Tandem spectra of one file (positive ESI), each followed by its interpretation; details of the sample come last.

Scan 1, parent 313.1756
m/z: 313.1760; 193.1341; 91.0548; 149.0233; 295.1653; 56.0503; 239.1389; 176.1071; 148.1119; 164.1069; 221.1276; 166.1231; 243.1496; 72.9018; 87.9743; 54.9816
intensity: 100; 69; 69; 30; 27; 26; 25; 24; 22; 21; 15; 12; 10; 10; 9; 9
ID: Best ion formula, uncertain: C15H25N2O5+. RT = 5.7 min Collision energy 35.
Peak assignments: 56.0503 = C3H6N+; 91.0548 = C7H7+; 148.1119 = C10H14N+ loss of C5H11NO5; 149.0233 = C8H5O3+ loss of C7H20N2O2; 164.1069 = C10H14NO+ loss of C5H11NO4; 166.1231 = C10H16NO+ loss of C5H9NO4; 176.1071 = C11H14NO+ loss of C4H11NO4; 193.1341 = C11H17N2O+ loss of C4H8O4; 239.1389 = C12H19N2O3+ loss of C3H6O2; 295.1653 = C15H23N2O4+ loss of H2O; 313.1760 = precursor

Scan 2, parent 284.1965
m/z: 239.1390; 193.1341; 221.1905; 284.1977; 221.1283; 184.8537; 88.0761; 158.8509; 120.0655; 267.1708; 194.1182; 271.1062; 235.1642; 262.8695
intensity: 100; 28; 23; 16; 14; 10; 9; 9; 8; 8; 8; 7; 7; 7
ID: Best ion formula, uncertain: C14H26N3O3+. RT = 5.9 min Collision energy 35.
Peak assignments: 88.0761 = C4H10NO+ loss of C10H16N2O2; 120.0655 = C4H10NO3+ loss of C10H16N2; 193.1341 = C11H17N2O+ loss of C3H9NO2; 194.1182 = C11H16NO2+ loss of C3H10N2O; 221.1283 = C12H17N2O2+ loss of C2H9NO; 239.1390 = C12H19N2O3+ loss of C2H7N; 267.1708 = C14H23N2O3+ loss of NH3; 284.1977 = precursor

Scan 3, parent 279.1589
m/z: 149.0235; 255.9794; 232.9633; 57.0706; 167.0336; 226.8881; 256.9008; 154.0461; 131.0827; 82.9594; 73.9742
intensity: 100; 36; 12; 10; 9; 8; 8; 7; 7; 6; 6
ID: Ion C16H23O4+, likely [M+H]+ of C16H22O4; structure open. Likely class: Benzene and substituted derivatives. RT = 7.1 min Collision energy 35.
Chance of each structure for C16H22O4 [M+H]+: 30% Diisobutyl phthalate, CC(C)COC(=O)c1ccccc1C(=O)OCC(C)C; 14% Octyl hydrogen phthalate, CCCCCCCCOC(=O)c1ccccc1C(=O)O; 9% Dibutyl phthalate, CCCCOC(=O)c1ccccc1C(=O)OCCCC; 47% something else
Peak assignments: 57.0706 = C4H9+; 149.0235 = C8H5O3+ loss of C8H18O; 167.0336 = C8H7O4+ loss of C8H16

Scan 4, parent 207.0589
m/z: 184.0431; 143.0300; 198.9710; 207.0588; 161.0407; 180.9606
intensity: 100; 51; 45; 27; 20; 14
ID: No confident match or formula. RT = 8.3 min Collision energy 35.

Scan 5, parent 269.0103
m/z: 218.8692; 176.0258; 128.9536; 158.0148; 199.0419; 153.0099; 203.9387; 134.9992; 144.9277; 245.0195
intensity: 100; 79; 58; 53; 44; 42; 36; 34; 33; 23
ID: Unassigned. RT = 8.4 min Collision energy 35.

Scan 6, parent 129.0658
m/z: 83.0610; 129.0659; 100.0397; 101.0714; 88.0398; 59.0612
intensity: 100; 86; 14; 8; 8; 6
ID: Ion C5H9N2O2+, likely [M+H]+ of C5H8N2O2; structure open. Likely class: Carboxylic acids and derivatives. RT = 10.3 min Collision energy 35.
Chance of each structure for C5H8N2O2 [M+H]+: 10% 1,2,5,6-tetrahydropyrimidine-6-carboxylic acid, O=C(O)C1CC=NCN1; 8% 1,2,3,6-tetrahydropyrazine-2-carboxylic acid, O=C(O)C1CN=CCN1; 82% something else
Peak assignments: 59.0612 = C2H7N2+ loss of C3H2O2; 83.0610 = C4H7N2+ loss of CH2O2; 88.0398 = C3H6NO2+ loss of C2H3N; 100.0397 = C4H6NO2+ loss of CH3N; 101.0714 = C4H9N2O+ loss of CO; 129.0659 = precursor

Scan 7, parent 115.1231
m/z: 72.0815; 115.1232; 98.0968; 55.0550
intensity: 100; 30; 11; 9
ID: Ion C6H15N2+, likely [M+H]+ of C6H14N2; structure open. RT = 10.4 min Collision energy 35.
Chance of each structure for C6H14N2 [M+H]+: 5% 2,4,5-trimethylimidazolidine, CC1NC(C)C(C)N1; 4% 2-methyl-1,3-diazepane, CC1NCCCCN1; 4% N'-ethenylbutane-1,4-diamine, C=CNCCCCN; 3% 2-(aziridin-1-yl)-2-methylpropan-1-amine, CC(C)(CN)N1CC1; 84% something else
Peak assignments: 55.0550 = C4H7+ loss of C2H8N2; 72.0815 = C4H10N+ loss of C2H5N; 98.0968 = C6H12N+ loss of NH3; 115.1232 = precursor

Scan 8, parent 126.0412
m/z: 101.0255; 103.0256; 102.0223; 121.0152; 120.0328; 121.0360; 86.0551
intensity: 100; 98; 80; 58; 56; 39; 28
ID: Not annotated. RT = 10.9 min Collision energy 35.

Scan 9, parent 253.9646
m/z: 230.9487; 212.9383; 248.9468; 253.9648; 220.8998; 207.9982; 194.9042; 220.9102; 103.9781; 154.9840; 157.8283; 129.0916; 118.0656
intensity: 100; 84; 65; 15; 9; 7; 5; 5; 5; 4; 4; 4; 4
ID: Not annotated. RT = 12.3 min Collision energy 35.

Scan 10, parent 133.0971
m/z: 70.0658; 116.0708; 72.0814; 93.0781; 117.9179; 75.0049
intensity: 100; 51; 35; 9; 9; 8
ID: Ion C5H13N2O2+, likely [M+H]+ of C5H12N2O2; structure open. Likely class: Carboxylic acids and derivatives. RT = 16.7 min Collision energy 35.
Chance of each structure: 30% Ornithine, NCCCC(N)C(=O)O as [M+H]+; 9% Proline, O=C(O)C1CCCN1 as [M+NH4]+; 4% 2-(1-aminoethylamino)propanoic acid, CC(N)NC(C)C(=O)O as [M+H]+; 57% something else
Peak assignments: 70.0658 = C4H8N+ loss of CH5NO2; 72.0814 = C4H10N+ loss of CH3NO2; 116.0708 = C5H10NO2+ loss of NH3

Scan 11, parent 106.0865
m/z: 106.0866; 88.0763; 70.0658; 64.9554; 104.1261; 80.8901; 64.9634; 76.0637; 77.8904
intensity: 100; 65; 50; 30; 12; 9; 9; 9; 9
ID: The ion is C4H12NO2+. This ion alone may not settle the call. RT = 21.4 min Collision energy 35.
Peak assignments: 70.0658 = C4H8N+ loss of 2 H2O; 88.0763 = C4H10NO+ loss of H2O; 106.0866 = precursor

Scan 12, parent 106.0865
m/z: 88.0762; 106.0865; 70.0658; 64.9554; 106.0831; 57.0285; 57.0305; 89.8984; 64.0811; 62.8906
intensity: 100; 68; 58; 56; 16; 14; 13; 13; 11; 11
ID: The ion is C4H12NO2+. This ion alone may not settle the call. RT = 23.1 min Collision energy 35.
Peak assignments: 70.0658 = C4H8N+ loss of 2 H2O; 88.0762 = C4H10NO+ loss of H2O; 106.0865 = precursor

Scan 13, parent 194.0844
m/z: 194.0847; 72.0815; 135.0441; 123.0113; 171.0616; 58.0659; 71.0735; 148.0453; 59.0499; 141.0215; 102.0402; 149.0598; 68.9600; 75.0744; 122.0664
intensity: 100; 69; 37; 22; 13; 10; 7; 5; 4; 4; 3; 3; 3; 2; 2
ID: The ion is C7H16NO3S+. This ion alone may not settle the call. RT = 23.4 min Collision energy 35.
Peak assignments: 58.0659 = C3H8N+ loss of C4H8O3S; 59.0499 = C3H7O+ loss of C4H9NO2S; 72.0815 = C4H10N+ loss of C3H6O3S; 123.0113 = C3H7O3S+ loss of C4H9N; 194.0847 = precursor

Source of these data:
Instrument: Q Exactive
Method: HILIC positive mode DDA
Run type: blank
Title: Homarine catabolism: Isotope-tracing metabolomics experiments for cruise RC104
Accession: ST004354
